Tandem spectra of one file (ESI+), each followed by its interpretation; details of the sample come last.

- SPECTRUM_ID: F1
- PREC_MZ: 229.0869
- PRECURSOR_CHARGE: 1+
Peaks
(131.0494 0.02) "C9H7O+ (C5H6O2 lost)"
(145.0621 0.01)
(147.0446 0.02) "C9H7O2+ (C5H6O lost)"
(155.0857 0.01) "C12H11+ (C2H2O3 lost)"
(159.0457 0.04) "C10H7O2+ (C4H6O lost)"
(173.0588 0.01) "C11H9O2+ (C3H4O lost)"
(175.0148 0.01)
(175.0395 0.16) "C10H7O3+ (C4H6 lost)"
(176.0459 0.03)
(179.0631 0.01)
(180.0553 0.02)
(183.0834 0.02)
(185.0592 0.02) "C12H9O2+ (C2H4O lost)"
(186.0691 0.02)
(187.0422 0.05)
(187.0742 0.03)
(194.0420 0.01)
(204.9696 0.02)
(212.0514 0.02)
(213.0587 0.01)
(214.0554 0.02)
(229.0872 1.00)
Call: Composition C14H13O3+; not identified further. Observed at 489 s.

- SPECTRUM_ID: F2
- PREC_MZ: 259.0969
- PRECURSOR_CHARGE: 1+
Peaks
(101.0345 0.01)
(156.0375 0.01)
(187.0768 0.01) "C12H11O2+ (C3H4O2 lost)"
(189.0522 0.04)
(198.9036 0.02)
(201.0549 0.03) "C12H9O3+ (C3H6O lost)"
(202.0306 0.02)
(205.0482 0.03)
(206.0410 0.01)
(210.0771 0.01)
(213.0524 0.02)
(214.0628 0.02)
(215.0716 0.02) "C13H11O3+ (C2H4O lost)"
(217.0542 0.04)
(227.0708 0.06) "C14H11O3+ (CH4O lost)"
(229.0490 0.18) "C13H9O4+ (C2H6 lost)"
(234.9406 0.03)
(243.0651 0.02) "C14H11O4+ (CH4 lost)"
(244.0720 0.02)
(249.0510 0.01)
(252.9496 0.06)
(259.0969 1.00) "C15H15O4+ (precursor)"
Call: Composition C15H15O4+; not identified further. Likely class: Coumarins and derivatives. Observed at 513 s.
Ranked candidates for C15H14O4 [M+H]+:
  Xanthoxyletin, COc1c2c(cc3oc(=O)ccc13)OC(C)(C)C=C2, p=0.05
  Alloxanthoxyletin, COc1cc2oc(=O)ccc2c2c1C=CC(C)(C)O2, p=0.05
  something else, p=0.90

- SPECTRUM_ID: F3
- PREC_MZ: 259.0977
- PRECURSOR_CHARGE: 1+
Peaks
(145.0631 0.01)
(173.0603 0.02) "C11H9O2+ (C4H6O2 lost)"
(186.0835 0.01)
(188.0388 0.02)
(198.9066 0.01)
(199.0803 0.02)
(201.0532 0.02)
(203.0366 0.01)
(205.0484 0.04) "C11H9O4+ (C4H6 lost)"
(214.0986 0.01)
(215.0768 0.02)
(217.0501 0.03) "C12H9O4+ (C3H6 lost)"
(218.9226 0.02)
(227.0490 0.01)
(227.0714 0.04) "C14H11O3+ (CH4O lost)"
(228.0806 0.02)
(229.0500 0.13) "C13H9O4+ (C2H6 lost)"
(229.0811 0.02)
(243.0707 0.02)
(244.0741 0.02)
(252.9497 0.03)
(259.0970 1.00) "C15H15O4+ (precursor)"
Call: Composition C15H15O4+; not identified further. Possibly formed in the source. Observed at 514 s.

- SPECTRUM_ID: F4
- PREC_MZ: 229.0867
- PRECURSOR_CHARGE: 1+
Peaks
(119.9785 0.01)
(128.0632 0.02)
(129.0609 0.01)
(155.0786 0.02)
(158.0732 0.01)
(159.0386 0.02)
(165.9524 0.02)
(170.9048 0.01)
(175.0394 0.12) "C10H7O3+ (C4H6 lost)"
(184.9062 0.01)
(185.0637 0.03)
(186.9576 0.01)
(187.0406 0.04) "C11H7O3+ (C3H6 lost)"
(199.0408 0.02) "C12H7O3+ (C2H6 lost)"
(201.0653 0.02)
(204.9721 0.02)
(211.0770 0.03) "C14H11O2+ (H2O lost)"
(213.0540 0.05) "C13H9O3+ (CH4 lost)"
(214.0658 0.03)
(214.9548 0.02)
(221.0656 0.01)
(229.0865 1.00) "C14H13O3+ (precursor)"
Call: Composition C14H13O3+; not identified further. Observed at 544 s.
Ranked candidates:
  Seselin, CC1(C)C=Cc2c(ccc3ccc(=O)oc23)O1 as [M+H]+, p=0.17
  Marmesin, CC(C)(O)C1Cc2cc3ccc(=O)oc3cc2O1 as [M+H-H2O]+, p=0.10
  2,2-dimethylpyrano[2,3-b]chromen-5-one, CC1(C)C=Cc2c(oc3ccccc3c2=O)O1 as [M+H]+, p=0.06
  something else, p=0.67

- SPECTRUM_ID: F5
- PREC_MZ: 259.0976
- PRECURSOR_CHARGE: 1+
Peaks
(174.0313 0.02)
(199.0753 0.03) "C13H11O2+ (C2H4O2 lost)"
(201.0570 0.06) "C12H9O3+ (C3H6O lost)"
(204.9970 0.02)
(205.0483 0.07) "C11H9O4+ (C4H6 lost)"
(206.0560 0.03)
(213.0502 0.05)
(217.0490 0.06) "C12H9O4+ (C3H6 lost)"
(227.0690 0.12) "C14H11O3+ (CH4O lost)"
(229.0523 0.18) "C13H9O4+ (C2H6 lost)"
(230.0543 0.03)
(232.9754 0.02)
(234.9386 0.02)
(236.9482 0.02)
(242.8898 0.02)
(243.0697 0.06)
(244.0725 0.06)
(252.9102 0.03)
(252.9520 0.08)
(257.2309 0.02)
(257.2719 0.10)
(259.0966 1.00) "C15H15O4+ (precursor)"
Call: Composition C15H15O4+; not identified further. Observed at 547 s.
Ranked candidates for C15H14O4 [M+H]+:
  Xanthoxyletin, COc1c2c(cc3oc(=O)ccc13)OC(C)(C)C=C2, p=0.21
  5-Methoxyseselin, COc1cc2c(c3oc(=O)ccc13)C=CC(C)(C)O2, p=0.04
  Alloxanthoxyletin, COc1cc2oc(=O)ccc2c2c1C=CC(C)(C)O2, p=0.04
  something else, p=0.71

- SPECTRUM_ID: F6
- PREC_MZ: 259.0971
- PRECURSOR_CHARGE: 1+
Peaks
(118.0376 0.03)
(189.0544 0.08) "C11H9O3+ (C4H6O lost)"
(190.0287 0.03)
(190.0511 0.03)
(198.9194 0.04)
(201.0555 0.06) "C12H9O3+ (C3H6O lost)"
(203.0666 0.03)
(205.0512 0.19) "C11H9O4+ (C4H6 lost)"
(213.0555 0.04) "C13H9O3+ (C2H6O lost)"
(215.0709 0.04) "C13H11O3+ (C2H4O lost)"
(216.9309 0.03)
(217.0571 0.05)
(217.0846 0.05) "C13H13O3+ (C2H2O lost)"
(218.0961 0.02)
(227.0693 0.09) "C14H11O3+ (CH4O lost)"
(228.7564 0.03)
(229.0511 0.27) "C13H9O4+ (C2H6 lost)"
(230.0548 0.04)
(235.0200 0.04)
(235.0889 0.03)
(253.9508 0.07)
(259.0975 1.00) "C15H15O4+ (precursor)"
Call: Composition C15H15O4+; not identified further. Observed at 558 s.
Ranked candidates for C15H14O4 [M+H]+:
  5-Methoxyseselin, COc1cc2c(c3oc(=O)ccc13)C=CC(C)(C)O2, p=0.12
  Xanthoxyletin, COc1c2c(cc3oc(=O)ccc13)OC(C)(C)C=C2, p=0.10
  something else, p=0.78

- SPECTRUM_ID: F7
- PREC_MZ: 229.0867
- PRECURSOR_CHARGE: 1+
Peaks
(106.9074 0.03)
(145.0981 0.03)
(146.0965 0.03)
(147.0463 0.04)
(152.0604 0.03)
(158.0733 0.02)
(159.0445 0.09) "C10H7O2+ (C4H6O lost)"
(172.0514 0.03)
(175.0391 0.18) "C10H7O3+ (C4H6 lost)"
(187.0396 0.04) "C11H7O3+ (C3H6 lost)"
(187.0756 0.03) "C12H11O2+ (C2H2O lost)"
(189.9738 0.04)
(190.0527 0.03)
(193.0655 0.02) "C14H9O+ (2 H2O lost)"
(201.0563 0.02) "C12H9O3+ (C2H4 lost)"
(201.0957 0.03)
(209.9498 0.02)
(211.0790 0.03)
(213.0551 0.08) "C13H9O3+ (CH4 lost)"
(214.0595 0.07)
(216.9559 0.03)
(229.0866 1.00) "C14H13O3+ (precursor)"
Call: Composition C14H13O3+; not identified further. Observed at 568 s.

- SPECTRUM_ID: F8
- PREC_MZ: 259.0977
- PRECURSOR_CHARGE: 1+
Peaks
(189.0545 0.04) "C11H9O3+ (C4H6O lost)"
(191.0313 0.02)
(200.0476 0.02)
(201.0555 0.03) "C12H9O3+ (C3H6O lost)"
(202.0298 0.02)
(203.0752 0.02)
(209.8362 0.02)
(213.0520 0.05)
(217.0525 0.04)
(218.0551 0.02)
(227.0657 0.03)
(228.0772 0.03)
(229.0511 0.18) "C13H9O4+ (C2H6 lost)"
(230.0608 0.02)
(234.9481 0.02)
(239.9379 0.02)
(241.0860 0.02) "C15H13O3+ (H2O lost)"
(243.0675 0.02) "C14H11O4+ (CH4 lost)"
(244.0750 0.04)
(252.9556 0.05)
(253.9707 0.02)
(259.0980 1.00) "C15H15O4+ (precursor)"
Call: Composition C15H15O4+; not identified further. Observed at 579 s.
Ranked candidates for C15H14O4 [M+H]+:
  5-Methoxyseselin, COc1cc2c(c3oc(=O)ccc13)C=CC(C)(C)O2, p=0.07
  Xanthoxyletin, COc1c2c(cc3oc(=O)ccc13)OC(C)(C)C=C2, p=0.06
  Alloxanthoxyletin, COc1cc2oc(=O)ccc2c2c1C=CC(C)(C)O2, p=0.05
  Luvangetin, COc1c2c(cc3ccc(=O)oc13)C=CC(C)(C)O2, p=0.03
  4-methoxy-8,8-dimethylpyrano[2,3-f]chromen-2-one, COc1cc(=O)oc2c3c(ccc12)OC(C)(C)C=C3, p=0.03
  something else, p=0.76

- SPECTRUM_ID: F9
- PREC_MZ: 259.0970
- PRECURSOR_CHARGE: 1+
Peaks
(133.0647 0.02) "C9H9O+"
(135.0571 0.02)
(161.0611 0.03) "C10H9O2+ (C5H6O2 lost)"
(189.0539 0.05) "C11H9O3+ (C4H6O lost)"
(193.0483 0.03)
(201.0580 0.05)
(202.0825 0.02)
(205.0490 0.07) "C11H9O4+ (C4H6 lost)"
(213.0568 0.03) "C13H9O3+ (C2H6O lost)"
(216.1375 0.02)
(217.0885 0.03) "C13H13O3+ (C2H2O lost)"
(220.0301 0.02)
(223.9329 0.02)
(227.0703 0.03) "C14H11O3+ (CH4O lost)"
(229.0490 0.17) "C13H9O4+ (C2H6 lost)"
(230.0504 0.03)
(234.9458 0.02)
(237.0561 0.02)
(243.0678 0.05) "C14H11O4+ (CH4 lost)"
(252.9501 0.09)
(256.1303 0.02)
(259.0975 1.00) "C15H15O4+ (precursor)"
Call: Composition C15H15O4+; not identified further. Observed at 583 s.
Ranked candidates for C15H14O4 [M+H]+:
  Xanthoxyletin, COc1c2c(cc3oc(=O)ccc13)OC(C)(C)C=C2, p=0.23
  5-Methoxyseselin, COc1cc2c(c3oc(=O)ccc13)C=CC(C)(C)O2, p=0.11
  Alloxanthoxyletin, COc1cc2oc(=O)ccc2c2c1C=CC(C)(C)O2, p=0.08
  4-methoxy-8,8-dimethylpyrano[2,3-f]chromen-2-one, COc1cc(=O)oc2c3c(ccc12)OC(C)(C)C=C3, p=0.07
  something else, p=0.51

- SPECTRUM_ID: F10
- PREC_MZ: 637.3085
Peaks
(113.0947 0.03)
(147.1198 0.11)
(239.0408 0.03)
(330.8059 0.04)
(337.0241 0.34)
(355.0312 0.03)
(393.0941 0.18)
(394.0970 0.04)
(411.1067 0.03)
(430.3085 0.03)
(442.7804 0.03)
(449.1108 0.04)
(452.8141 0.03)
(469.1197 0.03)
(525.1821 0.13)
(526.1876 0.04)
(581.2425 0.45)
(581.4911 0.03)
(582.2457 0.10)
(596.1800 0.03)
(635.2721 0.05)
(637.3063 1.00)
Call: Not annotated. Observed at 599 s.

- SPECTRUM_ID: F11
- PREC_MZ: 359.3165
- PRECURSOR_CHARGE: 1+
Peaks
(81.0699 0.10) "C6H9+"
(83.0836 0.05)
(85.1001 0.09) "C6H13+"
(95.0857 0.14) "C7H11+"
(97.1013 0.11) "C7H13+"
(123.1166 0.08) "C9H15+"
(125.1330 0.05) "C9H17+"
(167.1785 0.04) "C12H23+"
(267.2688 0.78) "C18H35O+ (C3H8O3 lost)"
(268.2753 0.10)
(285.2791 0.09) "C18H37O2+ (C3H6O2 lost)"
(341.3049 1.00) "C21H41O3+ (H2O lost)"
(342.3092 0.15)
(359.3216 0.09)
Call: Composition C21H43O4+; not identified further. Likely class: Glycerolipids. Observed at 622 s.

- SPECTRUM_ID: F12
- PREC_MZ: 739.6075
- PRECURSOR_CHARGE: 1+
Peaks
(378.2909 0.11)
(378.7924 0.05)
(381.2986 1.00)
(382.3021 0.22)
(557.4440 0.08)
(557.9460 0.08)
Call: Composition C42H84NaO8+; not identified further. Observed at 623 s.

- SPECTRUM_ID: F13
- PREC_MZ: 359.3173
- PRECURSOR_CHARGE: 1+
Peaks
(83.0852 0.11) "C6H11+"
(85.1010 0.12) "C6H13+"
(95.0864 0.11) "C7H11+"
(97.1027 0.07) "C7H13+"
(99.1177 0.05) "C7H15+"
(109.0999 0.10)
(123.1179 0.13) "C9H15+"
(137.1348 0.07)
(249.2618 0.05)
(267.2688 1.00) "C18H35O+ (C3H8O3 lost)"
(268.2734 0.08)
(285.2814 0.07) "C18H37O2+ (C3H6O2 lost)"
(303.2953 0.05)
(341.3054 0.89) "C21H41O3+ (H2O lost)"
(342.3132 0.15)
(359.3155 0.07) "C21H43O4+ (precursor)"
Call: Composition C21H43O4+; not identified further. Observed at 624 s.

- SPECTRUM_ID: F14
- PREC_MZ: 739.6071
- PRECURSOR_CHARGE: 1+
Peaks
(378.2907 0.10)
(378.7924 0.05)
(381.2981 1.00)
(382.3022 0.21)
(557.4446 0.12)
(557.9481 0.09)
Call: Composition C42H84NaO8+; not identified further. Observed at 624 s.

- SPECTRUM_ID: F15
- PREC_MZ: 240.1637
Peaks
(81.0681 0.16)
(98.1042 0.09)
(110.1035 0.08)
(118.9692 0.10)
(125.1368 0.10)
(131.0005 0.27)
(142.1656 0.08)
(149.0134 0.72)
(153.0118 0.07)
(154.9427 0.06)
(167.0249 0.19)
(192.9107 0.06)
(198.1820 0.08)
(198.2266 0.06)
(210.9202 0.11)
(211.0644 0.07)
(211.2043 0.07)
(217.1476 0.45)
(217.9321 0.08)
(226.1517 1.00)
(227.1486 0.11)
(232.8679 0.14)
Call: Unknown. Observed at 626 s.

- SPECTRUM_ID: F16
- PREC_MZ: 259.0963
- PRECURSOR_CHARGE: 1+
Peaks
(171.0465 0.03)
(177.0540 0.02) "C10H9O3+ (C5H6O lost)"
(189.0562 0.04) "C11H9O3+ (C4H6O lost)"
(201.0548 0.02) "C12H9O3+ (C3H6O lost)"
(213.0572 0.04)
(215.0281 0.04)
(216.9360 0.03)
(217.0499 0.03) "C12H9O4+ (C3H6 lost)"
(227.0729 0.08) "C14H11O3+ (CH4O lost)"
(228.0759 0.02)
(228.8699 0.02)
(229.0498 0.22) "C13H9O4+ (C2H6 lost)"
(230.0434 0.02)
(231.0925 0.02)
(235.8953 0.02)
(243.0604 0.04)
(244.0705 0.02)
(248.0802 0.03)
(252.9482 0.03)
(253.9524 0.02)
(254.9330 0.02)
(259.0982 1.00) "C15H15O4+ (precursor)"
Call: Composition C15H15O4+; not identified further. Observed at 646 s.
Ranked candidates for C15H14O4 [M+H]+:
  Xanthoxyletin, COc1c2c(cc3oc(=O)ccc13)OC(C)(C)C=C2, p=0.24
  Alloxanthoxyletin, COc1cc2oc(=O)ccc2c2c1C=CC(C)(C)O2, p=0.09
  4-methoxy-8,8-dimethylpyrano[2,3-f]chromen-2-one, COc1cc(=O)oc2c3c(ccc12)OC(C)(C)C=C3, p=0.05
  5-Methoxyseselin, COc1cc2c(c3oc(=O)ccc13)C=CC(C)(C)O2, p=0.05
  something else, p=0.57

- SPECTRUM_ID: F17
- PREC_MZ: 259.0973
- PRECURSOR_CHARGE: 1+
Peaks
(117.9598 0.03)
(146.0356 0.02)
(188.0495 0.03)
(189.0554 0.03) "C11H9O3+ (C4H6O lost)"
(193.0377 0.03)
(201.0532 0.05)
(203.1364 0.02)
(205.0509 0.05) "C11H9O4+ (C4H6 lost)"
(206.0406 0.02)
(208.1504 0.03)
(217.0511 0.08) "C12H9O4+ (C3H6 lost)"
(227.0694 0.05) "C14H11O3+ (CH4O lost)"
(229.0507 0.20) "C13H9O4+ (C2H6 lost)"
(230.0511 0.03)
(231.0643 0.02) "C13H11O4+ (C2H4 lost)"
(231.9016 0.03)
(232.0691 0.02)
(243.0644 0.06) "C14H11O4+ (CH4 lost)"
(244.0788 0.05)
(252.9467 0.05)
(253.9020 0.03)
(259.0969 1.00) "C15H15O4+ (precursor)"
Call: Composition C15H15O4+; not identified further. Observed at 647 s.
Ranked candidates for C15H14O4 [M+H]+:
  5-Methoxyseselin, COc1cc2c(c3oc(=O)ccc13)C=CC(C)(C)O2, p=0.10
  Xanthoxyletin, COc1c2c(cc3oc(=O)ccc13)OC(C)(C)C=C2, p=0.06
  something else, p=0.84

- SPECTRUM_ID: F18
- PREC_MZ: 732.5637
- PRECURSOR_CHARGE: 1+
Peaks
(262.2531 0.18) "C18H32N+"
(263.2409 0.08)
(272.2602 0.05) "C16H34NO2+"
(280.2648 0.12) "C18H34NO+"
(298.2758 0.10) "C18H36NO2+"
(534.4901 0.06) "C34H64NO3+"
(552.4994 0.39) "C34H66NO4+"
(553.5063 0.14)
(570.5104 1.00) "C34H68NO5+"
(571.5153 0.34)
(572.5147 0.06)
(732.5585 0.07) "C40H78NO10+ (precursor)"
Call: Likely formula C40H77NO10 ([M+H]+, ion C40H78NO10+). Observed at 671 s.

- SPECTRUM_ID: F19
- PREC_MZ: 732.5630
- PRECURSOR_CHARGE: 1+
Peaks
(262.2543 0.17) "C18H32N+"
(263.2413 0.04)
(272.2606 0.07) "C16H34NO2+"
(280.2659 0.17) "C18H34NO+"
(281.2724 0.06)
(298.2725 0.12) "C18H36NO2+"
(316.2860 0.04) "C18H38NO3+"
(534.4965 0.07)
(552.5009 0.48) "C34H66NO4+"
(553.5042 0.14)
(570.5106 1.00) "C34H68NO5+"
(571.5151 0.37)
(572.5093 0.04) "C37H66NO3+"
(732.5577 0.07) "C40H78NO10+ (precursor)"
Call: Likely formula C40H77NO10 ([M+H]+, ion C40H78NO10+). Likely class: Sphingolipids. Observed at 673 s.

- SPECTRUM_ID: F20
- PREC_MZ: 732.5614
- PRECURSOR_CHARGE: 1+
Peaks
(262.2544 0.11) "C18H32N+"
(280.2641 0.12) "C18H34NO+"
(298.2740 0.06) "C18H36NO2+"
(534.4883 0.08) "C34H64NO3+"
(552.4991 0.28) "C34H66NO4+"
(553.5040 0.12)
(570.5106 1.00) "C34H68NO5+"
(571.5133 0.39)
(572.5136 0.06)
(732.5618 0.07) "C40H78NO10+ (precursor)"
Call: Likely formula C40H77NO10 ([M+H]+, ion C40H78NO10+). Observed at 676 s.

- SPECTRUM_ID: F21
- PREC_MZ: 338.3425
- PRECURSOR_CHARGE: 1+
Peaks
(81.0699 0.02) "C6H9+"
(83.0846 0.04) "C6H11+"
(85.1004 0.03) "C6H13+"
(95.0870 0.04) "C7H11+"
(97.1016 0.05) "C7H13+"
(100.0750 0.02) "C5H10NO+"
(109.1024 0.02) "C8H13+"
(111.0800 0.02) "C7H11O+"
(111.1165 0.04) "C8H15+"
(114.0886 0.03)
(121.1011 0.06) "C9H13+"
(125.0938 0.02)
(128.1067 0.02) "C7H14NO+"
(135.1160 0.03) "C10H15+"
(149.1334 0.04) "C11H17+"
(156.1394 0.02) "C9H18NO+"
(163.1496 0.02) "C12H19+"
(184.1736 0.02)
(198.1854 0.02) "C12H24NO+"
(303.3050 0.06) "C22H39+ (H2O + NH3 lost)"
(321.3169 0.13) "C22H41O+ (NH3 lost)"
(338.3431 1.00) "C22H44NO+ (precursor)"
Call: Likely formula C22H43NO ([M+H]+, ion C22H44NO+). Likely class: Fatty Acyls. Observed at 679 s.

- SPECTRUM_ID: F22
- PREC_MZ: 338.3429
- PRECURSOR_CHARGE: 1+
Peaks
(81.0697 0.02) "C6H9+"
(83.0852 0.03) "C6H11+"
(95.0854 0.02) "C7H11+"
(97.1007 0.04) "C7H13+"
(100.0759 0.01) "C5H10NO+"
(109.1020 0.01) "C8H13+"
(111.0805 0.01) "C7H11O+"
(111.1168 0.02) "C8H15+"
(114.0922 0.02) "C6H12NO+"
(121.1013 0.01) "C9H13+"
(125.0954 0.01) "C8H13O+"
(125.1326 0.01) "C9H17+"
(128.1068 0.01) "C7H14NO+"
(135.1177 0.01) "C10H15+"
(142.1237 0.02) "C8H16NO+"
(149.1331 0.02) "C11H17+"
(198.1851 0.02) "C12H24NO+"
(226.2158 0.01) "C14H28NO+"
(303.3047 0.04) "C22H39+ (H2O + NH3 lost)"
(321.3157 0.11) "C22H41O+ (NH3 lost)"
(322.3192 0.01)
(338.3427 1.00) "C22H44NO+ (precursor)"
Call: Lipid FA 22:1 amide (C22H43NO, [M+H]+), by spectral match. Double-bond position and branching are not determined. Observed at 680 s.

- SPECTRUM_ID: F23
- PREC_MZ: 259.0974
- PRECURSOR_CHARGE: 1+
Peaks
(99.9869 0.05)
(132.0822 0.03)
(160.0795 0.02)
(167.0606 0.04)
(187.0281 0.03)
(187.1006 0.03)
(189.0561 0.11) "C11H9O3+ (C4H6O lost)"
(198.2226 0.03)
(201.0572 0.05)
(205.0535 0.06)
(206.0498 0.04)
(213.0573 0.02)
(217.0546 0.07)
(227.0705 0.11) "C14H11O3+ (CH4O lost)"
(228.8958 0.02)
(229.0504 0.31) "C13H9O4+ (C2H6 lost)"
(238.8838 0.03)
(241.0791 0.03)
(252.8857 0.02)
(253.8776 0.04)
(253.9099 0.03)
(259.0994 1.00) "C15H15O4+ (precursor)"
Call: Composition C15H15O4+; not identified further. Observed at 715 s.
Ranked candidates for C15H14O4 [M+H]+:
  5-Methoxyseselin, COc1cc2c(c3oc(=O)ccc13)C=CC(C)(C)O2, p=0.24
  Xanthoxyletin, COc1c2c(cc3oc(=O)ccc13)OC(C)(C)C=C2, p=0.07
  Alloxanthoxyletin, COc1cc2oc(=O)ccc2c2c1C=CC(C)(C)O2, p=0.05
  something else, p=0.64

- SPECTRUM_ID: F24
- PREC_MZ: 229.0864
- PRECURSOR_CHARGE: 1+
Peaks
(97.0626 0.04)
(112.0354 0.05)
(118.9643 0.07)
(120.9774 0.05)
(133.0275 0.05) "C8H5O2+ (C6H8O lost)"
(146.0565 0.04)
(155.0851 0.05) "C12H11+ (C2H2O3 lost)"
(158.0737 0.06)
(158.9936 0.04)
(159.0449 0.07) "C10H7O2+ (C4H6O lost)"
(159.0794 0.06)
(163.9654 0.07)
(169.0678 0.05)
(173.0957 0.04) "C12H13O+ (C2O2 lost)"
(175.0405 0.21) "C10H7O3+ (C4H6 lost)"
(176.0488 0.04)
(183.0296 0.04)
(183.9710 0.04)
(201.0916 0.05) "C13H13O2+ (CO lost)"
(210.0969 0.06)
(213.0535 0.14) "C13H9O3+ (CH4 lost)"
(229.0866 1.00) "C14H13O3+ (precursor)"
Call: Composition C14H13O3+; not identified further. Observed at 722 s.
Ranked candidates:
  Marmesin, CC(C)(O)C1Cc2cc3ccc(=O)oc3cc2O1 as [M+H-H2O]+, p=0.25
  Seselin, CC1(C)C=Cc2c(ccc3ccc(=O)oc23)O1 as [M+H]+, p=0.12
  4,7,9-trimethylfuro[3,2-g]chromen-5-one, Cc1cc(=O)c2c(C)c3ccoc3c(C)c2o1 as [M+H]+, p=0.05
  something else, p=0.58

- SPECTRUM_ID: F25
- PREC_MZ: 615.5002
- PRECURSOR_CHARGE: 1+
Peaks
(81.0664 0.03)
(109.0942 0.03)
(121.0971 0.04)
(123.1177 0.03) "C9H15+"
(131.0828 0.03)
(135.1168 0.07) "C10H15+"
(161.1326 0.05) "C12H17+"
(166.1346 0.03)
(173.1328 0.04) "C13H17+"
(261.2243 0.07) "C18H29O+"
(279.2376 0.03)
(333.2458 0.04) "C21H33O3+"
(335.2590 0.16) "C21H35O3+"
(336.2589 0.04)
(337.2749 0.21) "C21H37O3+"
(338.2780 0.03)
(339.2777 0.05)
(425.3449 0.03) "C29H45O2+"
(541.4638 0.04) "C36H61O3+ (C3H6O2 lost)"
(597.4867 0.13) "C39H65O4+ (H2O lost)"
(598.4894 0.06)
(615.4980 1.00) "C39H67O5+ (precursor)"
Call: Likely formula C39H66O5 ([M+H]+, ion C39H67O5+). Observed at 750 s.

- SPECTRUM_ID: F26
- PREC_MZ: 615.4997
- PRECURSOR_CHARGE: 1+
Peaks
(95.0865 0.02) "C7H11+"
(109.1002 0.02) "C8H13+"
(121.1010 0.04) "C9H13+"
(123.1160 0.02) "C9H15+"
(133.1015 0.02) "C10H13+"
(137.1333 0.02) "C10H17+"
(145.1003 0.03) "C11H13+"
(147.1198 0.04)
(149.1333 0.03) "C11H17+"
(175.1500 0.02) "C13H19+"
(261.2222 0.08) "C18H29O+"
(263.2328 0.02)
(333.2438 0.02) "C21H33O3+"
(335.2583 0.20) "C21H35O3+"
(336.2646 0.03)
(337.2732 0.22) "C21H37O3+"
(338.2809 0.04)
(339.2881 0.04) "C21H39O3+"
(523.4527 0.03) "C36H59O2+ (C3H8O3 lost)"
(597.4879 0.10) "C39H65O4+ (H2O lost)"
(598.4936 0.04)
(615.4981 1.00) "C39H67O5+ (precursor)"
Call: Best ion formula, uncertain: C39H67O5+. Observed at 751 s.

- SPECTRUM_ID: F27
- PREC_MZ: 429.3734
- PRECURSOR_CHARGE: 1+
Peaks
(90.9742 0.09)
(95.0858 0.06) "C7H11+"
(121.0639 0.04) "C8H9O+"
(137.0962 0.03) "C9H13O+"
(149.0957 0.09) "C10H13O+"
(163.1141 0.13)
(165.0922 0.36) "C10H13O2+"
(166.0910 0.05)
(179.1123 0.03)
(205.1234 0.17) "C13H17O2+"
(219.1392 0.07) "C14H19O2+"
(233.1617 0.03)
(247.1666 0.03)
(253.2381 0.05)
(264.2212 0.03)
(289.2135 0.03)
(303.2396 0.04)
(318.9105 0.03)
(395.6526 0.03)
(411.3450 0.05)
(427.3785 0.04)
(429.3711 1.00) "C29H49O2+ (precursor)"
Call: Composition C29H49O2+; not identified further. Observed at 754 s.

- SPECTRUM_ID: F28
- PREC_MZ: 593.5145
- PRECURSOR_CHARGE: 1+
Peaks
(81.0695 0.05) "C6H9+"
(83.0849 0.07) "C6H11+"
(95.0853 0.06) "C7H11+"
(97.0993 0.04)
(133.0992 0.04)
(147.1247 0.06)
(161.1298 0.05)
(189.1672 0.05)
(263.2372 0.17) "C18H31O+"
(310.3127 0.06)
(311.3158 0.05)
(313.2730 1.00) "C19H37O3+"
(314.2809 0.22)
(337.2731 0.71) "C21H37O3+"
(338.2781 0.23)
(575.4446 0.06)
(575.5016 0.42) "C37H67O4+ (H2O lost)"
(576.5129 0.13)
(593.5163 0.09) "C37H69O5+ (precursor)"
Call: Likely formula C37H68O5 ([M+H]+, ion C37H69O5+). Observed at 758 s.

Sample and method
Source: Citrus sinensis
Instrument: maXis 4G
Preparation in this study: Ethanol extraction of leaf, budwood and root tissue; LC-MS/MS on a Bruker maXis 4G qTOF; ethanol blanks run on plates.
Extract: ethanol
Material: Budwood
Disease rating: 1
Genotype: rootstock Swingle
Setting: orchard grove
Strain: Hamlin scion
Study: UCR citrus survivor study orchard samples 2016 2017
